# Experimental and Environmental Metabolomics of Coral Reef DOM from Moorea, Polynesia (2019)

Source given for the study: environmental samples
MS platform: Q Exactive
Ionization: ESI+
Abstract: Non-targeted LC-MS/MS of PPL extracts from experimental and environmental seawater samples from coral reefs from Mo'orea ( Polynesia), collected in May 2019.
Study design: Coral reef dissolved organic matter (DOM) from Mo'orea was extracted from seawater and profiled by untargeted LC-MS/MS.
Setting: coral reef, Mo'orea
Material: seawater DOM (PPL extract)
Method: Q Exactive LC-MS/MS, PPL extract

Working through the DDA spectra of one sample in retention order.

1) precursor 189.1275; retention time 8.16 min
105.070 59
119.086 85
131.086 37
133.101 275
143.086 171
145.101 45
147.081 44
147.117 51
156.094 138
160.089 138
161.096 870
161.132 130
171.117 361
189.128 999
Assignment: The ion is C13H17O+.
Peaks: m/z 105.070 C8H9+ loss of C5H8O; m/z 119.086 C9H11+ loss of C4H6O; m/z 131.086 C10H11+ loss of C3H6O; m/z 143.086 C11H11+ loss of C2H6O; m/z 145.101 C11H13+ loss of C2H4O; m/z 147.081 C10H11O+ loss of C3H6; m/z 147.117 C11H15+ loss of C2H2O; m/z 156.094 C12H12+•; m/z 160.089 C11H12O+•; m/z 161.096 C11H13O+ loss of C2H4; m/z 161.132 C12H17+ loss of CO; m/z 171.117 C13H15+ loss of H2O; m/z 189.128 C13H17O+ precursor

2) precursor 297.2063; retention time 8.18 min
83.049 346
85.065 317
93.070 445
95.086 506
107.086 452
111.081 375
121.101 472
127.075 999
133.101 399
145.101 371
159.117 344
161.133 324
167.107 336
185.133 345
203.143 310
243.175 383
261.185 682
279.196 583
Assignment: The ion is C17H29O4+.
Peaks: m/z 83.049 C5H7O+; m/z 85.065 C5H9O+; m/z 93.070 C7H9+; m/z 95.086 C7H11+; m/z 107.086 C8H11+ loss of C9H18O4; m/z 111.081 C7H11O+ loss of C10H18O3; m/z 127.075 C7H11O2+ loss of C10H18O2; m/z 145.101 C11H13+ loss of C6H16O4; m/z 159.117 C12H15+ loss of C5H14O4; m/z 161.133 C12H17+ loss of C5H12O4; m/z 167.107 C10H15O2+ loss of C7H14O2; m/z 185.133 C14H17+ loss of C3H12O4; m/z 203.143 C14H19O+ loss of C3H10O3; m/z 243.175 C17H23O+ loss of 3 H2O; m/z 261.185 C17H25O2+ loss of 2 H2O; m/z 279.196 C17H27O3+ loss of H2O

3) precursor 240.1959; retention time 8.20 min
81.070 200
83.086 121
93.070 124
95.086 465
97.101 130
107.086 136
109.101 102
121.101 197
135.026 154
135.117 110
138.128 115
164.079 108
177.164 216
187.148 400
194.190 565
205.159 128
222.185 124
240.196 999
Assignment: The ion is C14H26NO2+.
Peaks: m/z 81.070 C6H9+ loss of C8H17NO2; m/z 83.086 C6H11+ loss of C8H15NO2; m/z 93.070 C7H9+ loss of C7H17NO2; m/z 95.086 C7H11+ loss of C7H15NO2; m/z 97.101 C7H13+ loss of C7H13NO2; m/z 107.086 C8H11+ loss of C6H15NO2; m/z 109.101 C8H13+ loss of C6H13NO2; m/z 135.117 C10H15+ loss of C4H11NO2; m/z 138.128 C9H16N+ loss of C5H10O2; m/z 177.164 C13H21+ loss of CH5NO2; m/z 187.148 C14H19+ loss of 2 H2O + NH3; m/z 194.190 C13H24N+ loss of CH2O2; m/z 205.159 C14H21O+ loss of H2O + NH3; m/z 222.185 C14H24NO+ loss of H2O; m/z 240.196 C14H26NO2+ precursor
Possible structures (probability): 14-amino-14-oxotetradecanoic acid, NC(=O)CCCCCCCCCCCCC(=O)O as [M+H-H2O]+ (in silico) 0.11; azacyclopentadecane-2,15-dione, O=C1CCCCCCCCCCCCC(=O)N1 as [M+H]+ 0.09; 13-cyanotridecanoic acid, N#CCCCCCCCCCCCCC(=O)O as [M+H]+ 0.05; none of these 0.75

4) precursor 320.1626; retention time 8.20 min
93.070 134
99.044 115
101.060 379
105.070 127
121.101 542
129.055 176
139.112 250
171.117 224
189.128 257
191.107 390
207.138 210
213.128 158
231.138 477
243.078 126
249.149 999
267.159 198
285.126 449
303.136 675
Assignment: The ion is C15H27ClNO4+.
Peaks: m/z 93.070 C7H9+; m/z 99.044 C5H7O2+; m/z 101.060 C5H9O2+; m/z 105.070 C8H9+; m/z 129.055 C6H9O3+ loss of C9H18ClNO; m/z 139.112 C9H15O+ loss of C6H12ClNO3; m/z 171.117 C13H15+ loss of C2H12ClNO4; m/z 189.128 C13H17O+ loss of C2H10ClNO3; m/z 191.107 C12H15O2+ loss of C3H12ClNO2; m/z 207.138 C13H19O2+ loss of C2H8ClNO2; m/z 243.078 C12H16ClO3+ loss of C3H11NO; m/z 285.126 C15H22ClO3+ loss of H2O + NH3; m/z 303.136 C15H24ClO4+ loss of NH3

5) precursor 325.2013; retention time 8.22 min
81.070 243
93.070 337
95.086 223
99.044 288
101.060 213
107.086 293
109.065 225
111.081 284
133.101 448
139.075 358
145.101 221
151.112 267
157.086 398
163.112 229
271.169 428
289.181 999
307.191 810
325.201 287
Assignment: The ion is C18H29O5+.
Peaks: m/z 81.070 C6H9+; m/z 93.070 C7H9+; m/z 95.086 C7H11+; m/z 99.044 C5H7O2+; m/z 101.060 C5H9O2+; m/z 107.086 C8H11+; m/z 109.065 C7H9O+; m/z 111.081 C7H11O+; m/z 139.075 C8H11O2+ loss of C10H18O3; m/z 145.101 C11H13+ loss of C7H16O5; m/z 151.112 C10H15O+ loss of C8H14O4; m/z 157.086 C8H13O3+ loss of C10H16O2; m/z 163.112 C11H15O+ loss of C7H14O4; m/z 271.169 C18H23O2+ loss of 3 H2O; m/z 289.181 C18H25O3+ loss of 2 H2O; m/z 307.191 C18H27O4+ loss of H2O; m/z 325.201 C18H29O5+ precursor
